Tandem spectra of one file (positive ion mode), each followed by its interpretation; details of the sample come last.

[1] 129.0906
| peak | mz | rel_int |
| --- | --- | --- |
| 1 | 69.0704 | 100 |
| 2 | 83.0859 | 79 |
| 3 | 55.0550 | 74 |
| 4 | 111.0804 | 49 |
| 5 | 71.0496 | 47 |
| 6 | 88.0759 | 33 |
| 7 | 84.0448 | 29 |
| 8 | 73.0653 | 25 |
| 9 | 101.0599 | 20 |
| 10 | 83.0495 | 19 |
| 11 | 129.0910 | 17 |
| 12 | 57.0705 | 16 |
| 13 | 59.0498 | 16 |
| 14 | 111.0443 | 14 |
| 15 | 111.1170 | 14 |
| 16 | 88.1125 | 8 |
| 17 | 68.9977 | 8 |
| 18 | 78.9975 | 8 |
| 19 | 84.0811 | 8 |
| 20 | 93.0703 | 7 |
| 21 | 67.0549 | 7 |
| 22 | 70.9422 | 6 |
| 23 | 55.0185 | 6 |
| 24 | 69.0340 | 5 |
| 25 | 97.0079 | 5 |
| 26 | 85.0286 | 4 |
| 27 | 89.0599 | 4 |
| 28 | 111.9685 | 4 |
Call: C7H13O2+; most likely C7H12O2 as [M+H]+. No structure assigned. Confidence 0.92. Elutes at 7.0 min.

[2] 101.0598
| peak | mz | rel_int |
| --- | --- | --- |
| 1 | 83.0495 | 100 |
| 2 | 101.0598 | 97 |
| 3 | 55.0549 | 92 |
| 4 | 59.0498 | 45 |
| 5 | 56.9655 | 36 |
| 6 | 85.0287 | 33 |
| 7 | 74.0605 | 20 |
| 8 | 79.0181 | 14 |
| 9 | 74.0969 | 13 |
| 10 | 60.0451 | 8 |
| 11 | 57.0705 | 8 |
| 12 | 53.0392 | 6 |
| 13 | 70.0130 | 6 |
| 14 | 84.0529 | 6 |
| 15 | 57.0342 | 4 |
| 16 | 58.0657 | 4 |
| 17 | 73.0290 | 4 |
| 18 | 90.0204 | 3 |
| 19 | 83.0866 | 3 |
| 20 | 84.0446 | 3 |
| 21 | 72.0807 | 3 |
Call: C5H9O2+; most likely C5H8O2 as [M+H]+. No structure assigned. Confidence 0.99. Elutes at 7.0 min.
Possible structures for C5H8O2 [M+H]+ (probability): 0.35 Acetylacetone, CC(=O)CC(C)=O; 0.10 4-Oxopentanal, CC(=O)CCC=O; 0.09 Glutaraldehyde, O=CCCCC=O; 0.46 something else

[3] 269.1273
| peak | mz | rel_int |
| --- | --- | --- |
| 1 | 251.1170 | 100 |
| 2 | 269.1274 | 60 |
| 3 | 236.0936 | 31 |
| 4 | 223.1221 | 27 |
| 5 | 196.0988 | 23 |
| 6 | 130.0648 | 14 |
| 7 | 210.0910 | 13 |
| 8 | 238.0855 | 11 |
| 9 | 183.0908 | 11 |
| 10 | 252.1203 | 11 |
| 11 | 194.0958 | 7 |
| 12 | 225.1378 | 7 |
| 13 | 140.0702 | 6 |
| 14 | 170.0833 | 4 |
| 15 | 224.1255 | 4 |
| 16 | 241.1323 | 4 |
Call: C16H17N2O2+; most likely C16H16N2O2 as [M+H]+. No structure assigned. Confidence 0.87. Elutes at 6.9 min.
Possible structures for C16H16N2O2 [M+H]+ (probability): 0.48 Rugulovasine B, CNC1Cc2c[nH]c3cccc(c23)C12C=C(C)C(=O)O2; 0.17 CC1=CC2(O)c3cccc4[nH]cc(c34)CC2N(C)C1=O; 0.35 something else

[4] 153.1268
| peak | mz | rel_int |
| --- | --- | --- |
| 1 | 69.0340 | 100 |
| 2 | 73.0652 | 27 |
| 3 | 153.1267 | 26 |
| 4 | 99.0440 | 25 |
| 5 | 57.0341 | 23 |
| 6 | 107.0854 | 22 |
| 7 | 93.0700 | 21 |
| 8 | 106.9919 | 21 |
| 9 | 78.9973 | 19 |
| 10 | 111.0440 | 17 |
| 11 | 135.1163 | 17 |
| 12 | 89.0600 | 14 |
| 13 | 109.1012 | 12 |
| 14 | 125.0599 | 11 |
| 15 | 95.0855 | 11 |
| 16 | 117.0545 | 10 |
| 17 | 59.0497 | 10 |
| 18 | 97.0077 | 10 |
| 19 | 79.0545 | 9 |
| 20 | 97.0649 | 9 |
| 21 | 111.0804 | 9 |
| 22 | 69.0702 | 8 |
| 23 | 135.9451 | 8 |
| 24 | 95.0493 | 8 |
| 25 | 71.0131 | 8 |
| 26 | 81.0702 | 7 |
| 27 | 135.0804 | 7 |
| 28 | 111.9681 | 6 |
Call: Ion formula C10H17O+; adduct and structure open. Confidence 1.00. Elutes at 7.2 min.

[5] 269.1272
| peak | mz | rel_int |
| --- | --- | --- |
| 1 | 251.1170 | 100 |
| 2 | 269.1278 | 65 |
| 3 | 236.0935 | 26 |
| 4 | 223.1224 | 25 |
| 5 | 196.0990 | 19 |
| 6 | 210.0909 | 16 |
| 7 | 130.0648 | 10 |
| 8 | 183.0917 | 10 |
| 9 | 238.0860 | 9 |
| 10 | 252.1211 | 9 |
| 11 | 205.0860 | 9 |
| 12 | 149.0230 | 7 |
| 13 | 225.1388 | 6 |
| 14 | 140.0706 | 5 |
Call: C16H17N2O2+; most likely C16H16N2O2 as [M+H]+. No structure assigned. Confidence 0.86. Elutes at 7.1 min.
Possible structures for C16H16N2O2 [M+H]+ (probability): 0.48 Rugulovasine B, CNC1Cc2c[nH]c3cccc(c23)C12C=C(C)C(=O)O2; 0.17 CC1=CC2(O)c3cccc4[nH]cc(c34)CC2N(C)C1=O; 0.35 something else

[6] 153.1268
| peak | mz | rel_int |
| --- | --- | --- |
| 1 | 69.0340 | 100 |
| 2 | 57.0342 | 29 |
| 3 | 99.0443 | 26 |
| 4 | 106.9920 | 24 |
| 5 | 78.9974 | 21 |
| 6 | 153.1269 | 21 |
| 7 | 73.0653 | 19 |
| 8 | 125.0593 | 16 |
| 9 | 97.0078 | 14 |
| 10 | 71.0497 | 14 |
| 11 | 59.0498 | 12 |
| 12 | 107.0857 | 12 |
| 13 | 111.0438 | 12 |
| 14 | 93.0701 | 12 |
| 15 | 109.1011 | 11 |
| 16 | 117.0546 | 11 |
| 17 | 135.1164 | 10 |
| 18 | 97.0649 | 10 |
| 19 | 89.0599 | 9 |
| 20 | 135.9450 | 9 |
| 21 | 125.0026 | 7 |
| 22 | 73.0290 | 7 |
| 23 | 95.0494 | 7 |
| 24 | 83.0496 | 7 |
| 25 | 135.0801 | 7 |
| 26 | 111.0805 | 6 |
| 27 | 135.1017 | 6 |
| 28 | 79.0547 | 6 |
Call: Ion formula C10H17O+; adduct and structure open. Confidence 1.00. Elutes at 7.0 min.

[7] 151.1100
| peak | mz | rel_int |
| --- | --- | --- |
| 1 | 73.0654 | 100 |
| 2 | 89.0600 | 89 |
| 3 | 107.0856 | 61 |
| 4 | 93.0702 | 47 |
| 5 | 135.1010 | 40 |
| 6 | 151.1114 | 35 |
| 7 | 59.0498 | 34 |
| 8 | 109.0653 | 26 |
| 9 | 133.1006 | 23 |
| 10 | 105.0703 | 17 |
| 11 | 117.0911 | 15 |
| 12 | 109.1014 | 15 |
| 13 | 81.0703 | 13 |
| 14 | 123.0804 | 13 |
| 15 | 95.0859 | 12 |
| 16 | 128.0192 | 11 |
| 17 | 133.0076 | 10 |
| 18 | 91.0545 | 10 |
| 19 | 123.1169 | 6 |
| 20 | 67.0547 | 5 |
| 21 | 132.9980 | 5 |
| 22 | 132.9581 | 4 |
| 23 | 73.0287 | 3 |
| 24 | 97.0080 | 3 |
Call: Ion formula C10H15O+; adduct and structure open. Confidence 0.92. Elutes at 6.8 min.

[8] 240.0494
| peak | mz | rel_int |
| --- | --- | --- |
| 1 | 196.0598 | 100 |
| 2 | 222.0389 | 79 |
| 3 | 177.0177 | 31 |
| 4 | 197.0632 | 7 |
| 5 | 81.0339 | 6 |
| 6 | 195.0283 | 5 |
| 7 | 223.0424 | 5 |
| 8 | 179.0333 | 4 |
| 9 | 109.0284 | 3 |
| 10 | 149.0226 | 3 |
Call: Ion formula C10H10NO6+; adduct and structure open. Confidence 0.95. Elutes at 7.0 min.

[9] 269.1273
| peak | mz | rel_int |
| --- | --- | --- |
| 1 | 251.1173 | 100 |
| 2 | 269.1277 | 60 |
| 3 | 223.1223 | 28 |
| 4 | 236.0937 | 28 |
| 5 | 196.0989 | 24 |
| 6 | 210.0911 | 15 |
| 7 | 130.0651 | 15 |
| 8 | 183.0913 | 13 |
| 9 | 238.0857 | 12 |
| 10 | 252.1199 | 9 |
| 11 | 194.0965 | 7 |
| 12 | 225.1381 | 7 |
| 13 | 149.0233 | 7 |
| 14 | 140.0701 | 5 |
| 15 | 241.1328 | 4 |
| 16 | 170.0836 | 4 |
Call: C16H17N2O2+; most likely C16H16N2O2 as [M+H]+. No structure assigned. Confidence 0.87. Elutes at 6.8 min.
Possible structures for C16H16N2O2 [M+H]+ (probability): 0.48 Rugulovasine B, CNC1Cc2c[nH]c3cccc(c23)C12C=C(C)C(=O)O2; 0.17 CC1=CC2(O)c3cccc4[nH]cc(c34)CC2N(C)C1=O; 0.35 something else

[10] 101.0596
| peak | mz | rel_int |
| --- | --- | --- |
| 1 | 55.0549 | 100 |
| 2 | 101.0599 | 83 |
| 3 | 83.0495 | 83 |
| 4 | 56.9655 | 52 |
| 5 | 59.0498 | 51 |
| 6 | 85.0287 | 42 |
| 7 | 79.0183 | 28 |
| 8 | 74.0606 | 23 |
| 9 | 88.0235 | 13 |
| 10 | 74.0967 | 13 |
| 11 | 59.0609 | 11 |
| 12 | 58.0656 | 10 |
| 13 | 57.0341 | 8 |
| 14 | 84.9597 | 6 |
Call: Ion formula C5H9O2+; adduct and structure open. Possibly formed in the source. Confidence 1.00. Elutes at 7.2 min.

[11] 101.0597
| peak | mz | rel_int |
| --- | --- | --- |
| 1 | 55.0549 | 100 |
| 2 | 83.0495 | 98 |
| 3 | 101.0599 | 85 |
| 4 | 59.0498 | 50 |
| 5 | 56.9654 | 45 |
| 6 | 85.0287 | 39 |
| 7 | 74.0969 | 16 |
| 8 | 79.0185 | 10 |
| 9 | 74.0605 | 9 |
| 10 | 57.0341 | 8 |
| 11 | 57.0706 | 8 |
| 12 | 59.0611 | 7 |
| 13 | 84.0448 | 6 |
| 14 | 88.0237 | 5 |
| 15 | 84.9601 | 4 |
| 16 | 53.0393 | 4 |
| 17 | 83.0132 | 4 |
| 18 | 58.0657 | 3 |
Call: C5H9O2+; most likely C5H8O2 as [M+H]+. No structure assigned. Confidence 0.99. Elutes at 6.9 min.
Possible structures for C5H8O2 [M+H]+ (probability): 0.35 Acetylacetone, CC(=O)CC(C)=O; 0.10 4-Oxopentanal, CC(=O)CCC=O; 0.09 Glutaraldehyde, O=CCCCC=O; 0.46 something else

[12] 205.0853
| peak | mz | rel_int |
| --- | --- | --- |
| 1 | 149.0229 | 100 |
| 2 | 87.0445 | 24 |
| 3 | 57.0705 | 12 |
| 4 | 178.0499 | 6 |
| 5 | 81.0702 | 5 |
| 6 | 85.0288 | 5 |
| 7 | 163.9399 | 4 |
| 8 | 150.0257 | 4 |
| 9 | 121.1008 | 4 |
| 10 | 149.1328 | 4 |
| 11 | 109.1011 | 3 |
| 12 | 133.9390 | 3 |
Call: Ion formula C12H13O3+; adduct and structure open. Confidence 1.00. Elutes at 7.4 min.

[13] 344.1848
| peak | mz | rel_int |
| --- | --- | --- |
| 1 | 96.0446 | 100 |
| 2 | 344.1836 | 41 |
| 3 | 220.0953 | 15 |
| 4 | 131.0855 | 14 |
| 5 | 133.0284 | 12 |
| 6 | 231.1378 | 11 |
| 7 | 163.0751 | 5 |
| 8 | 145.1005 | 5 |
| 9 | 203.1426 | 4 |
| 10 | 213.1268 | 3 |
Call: Ion formula C20H26NO4+; adduct and structure open. Confidence 0.99. Elutes at 6.9 min.

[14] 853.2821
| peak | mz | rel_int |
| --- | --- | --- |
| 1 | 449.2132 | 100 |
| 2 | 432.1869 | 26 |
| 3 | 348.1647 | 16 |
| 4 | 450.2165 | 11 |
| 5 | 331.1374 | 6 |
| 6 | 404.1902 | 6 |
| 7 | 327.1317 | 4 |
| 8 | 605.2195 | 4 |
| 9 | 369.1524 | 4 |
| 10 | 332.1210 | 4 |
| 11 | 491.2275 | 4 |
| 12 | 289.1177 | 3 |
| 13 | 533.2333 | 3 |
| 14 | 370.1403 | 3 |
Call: Unknown. Elutes at 7.1 min.

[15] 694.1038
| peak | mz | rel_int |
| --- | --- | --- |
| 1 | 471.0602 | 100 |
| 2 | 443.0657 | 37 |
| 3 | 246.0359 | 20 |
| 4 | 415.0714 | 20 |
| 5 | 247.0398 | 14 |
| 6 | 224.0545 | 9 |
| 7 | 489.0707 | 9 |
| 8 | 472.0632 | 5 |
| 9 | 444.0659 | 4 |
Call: No confident match or formula. Elutes at 7.4 min.

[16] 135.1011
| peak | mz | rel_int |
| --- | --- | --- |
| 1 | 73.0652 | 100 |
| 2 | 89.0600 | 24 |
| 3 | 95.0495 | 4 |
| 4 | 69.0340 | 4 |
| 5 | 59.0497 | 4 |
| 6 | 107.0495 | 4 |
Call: Ion formula C6H15O3+; adduct and structure open. Class: Organooxygen compounds. Confidence 1.00. Elutes at 6.8 min.

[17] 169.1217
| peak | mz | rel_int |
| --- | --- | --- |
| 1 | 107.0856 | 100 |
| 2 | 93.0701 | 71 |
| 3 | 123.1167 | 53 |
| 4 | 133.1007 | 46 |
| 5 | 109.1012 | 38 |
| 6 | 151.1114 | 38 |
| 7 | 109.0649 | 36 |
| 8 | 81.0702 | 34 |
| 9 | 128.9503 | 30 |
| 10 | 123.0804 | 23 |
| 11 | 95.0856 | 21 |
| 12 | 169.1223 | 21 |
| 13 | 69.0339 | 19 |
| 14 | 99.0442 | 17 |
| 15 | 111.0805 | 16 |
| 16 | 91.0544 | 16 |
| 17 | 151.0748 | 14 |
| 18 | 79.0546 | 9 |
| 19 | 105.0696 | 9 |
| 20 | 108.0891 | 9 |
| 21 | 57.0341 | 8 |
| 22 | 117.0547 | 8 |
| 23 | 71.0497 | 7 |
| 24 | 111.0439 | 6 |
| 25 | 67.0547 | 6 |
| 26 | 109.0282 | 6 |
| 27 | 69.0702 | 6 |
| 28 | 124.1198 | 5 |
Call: C10H17O2+; most likely C10H16O2 as [M+H]+. No structure assigned. Confidence 0.92. Elutes at 7.1 min.

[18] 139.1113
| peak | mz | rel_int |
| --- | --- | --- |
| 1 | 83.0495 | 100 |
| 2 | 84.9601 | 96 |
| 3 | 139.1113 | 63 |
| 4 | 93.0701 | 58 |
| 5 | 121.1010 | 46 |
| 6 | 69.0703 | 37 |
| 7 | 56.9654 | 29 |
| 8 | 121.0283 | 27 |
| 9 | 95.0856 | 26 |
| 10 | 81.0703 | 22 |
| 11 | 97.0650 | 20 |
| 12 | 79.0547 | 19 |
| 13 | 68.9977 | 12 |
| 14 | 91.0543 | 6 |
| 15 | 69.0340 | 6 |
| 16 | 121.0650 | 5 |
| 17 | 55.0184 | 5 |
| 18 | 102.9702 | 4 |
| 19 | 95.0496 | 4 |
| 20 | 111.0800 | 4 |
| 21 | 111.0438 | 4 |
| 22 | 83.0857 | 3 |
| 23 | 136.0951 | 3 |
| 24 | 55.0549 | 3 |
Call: Ion formula C9H15O+; adduct and structure open. Confidence 1.00. Elutes at 7.1 min.
Possible structures for C9H14O [M+H]+ (probability): 0.14 Trans,cis-2,6-Nonadienal, CCC=CCCC=CC=O; 0.05 7-methyloct-6-en-1-yn-3-ol, C#CC(O)CCC=C(C)C; 0.05 CC(C)C1C=CC(=O)CC1; 0.76 something else

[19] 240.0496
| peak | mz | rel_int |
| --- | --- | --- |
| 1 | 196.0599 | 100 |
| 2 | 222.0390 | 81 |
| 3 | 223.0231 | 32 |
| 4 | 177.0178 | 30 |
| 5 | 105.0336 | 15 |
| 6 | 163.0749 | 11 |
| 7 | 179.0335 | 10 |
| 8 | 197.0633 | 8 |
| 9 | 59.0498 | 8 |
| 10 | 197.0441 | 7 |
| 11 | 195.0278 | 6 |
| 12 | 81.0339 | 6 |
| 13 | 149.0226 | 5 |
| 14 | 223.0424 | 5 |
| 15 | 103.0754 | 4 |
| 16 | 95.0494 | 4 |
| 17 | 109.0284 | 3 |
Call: Ion formula C10H10NO6+; adduct and structure open. Confidence 0.95. Elutes at 6.8 min.

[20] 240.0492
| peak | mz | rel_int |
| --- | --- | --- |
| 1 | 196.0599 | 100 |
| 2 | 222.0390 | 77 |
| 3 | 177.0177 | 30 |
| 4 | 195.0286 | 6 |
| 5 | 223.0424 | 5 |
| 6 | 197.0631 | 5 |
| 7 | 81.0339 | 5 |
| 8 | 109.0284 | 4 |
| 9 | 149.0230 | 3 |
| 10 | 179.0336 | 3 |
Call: Ion formula C10H10NO6+; adduct and structure open. Confidence 0.95. Elutes at 7.2 min.

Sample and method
Listed for the study as a whole: Bacteria, Fungi
Mass spectrometer: Q Exactive Plus
Study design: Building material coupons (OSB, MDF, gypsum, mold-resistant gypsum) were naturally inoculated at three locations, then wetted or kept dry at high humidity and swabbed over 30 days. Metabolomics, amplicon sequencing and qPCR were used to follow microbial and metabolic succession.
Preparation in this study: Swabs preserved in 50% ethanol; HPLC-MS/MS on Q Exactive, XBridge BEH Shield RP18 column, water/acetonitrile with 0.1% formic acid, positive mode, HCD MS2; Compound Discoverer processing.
Material: building material coupon swab
Setting: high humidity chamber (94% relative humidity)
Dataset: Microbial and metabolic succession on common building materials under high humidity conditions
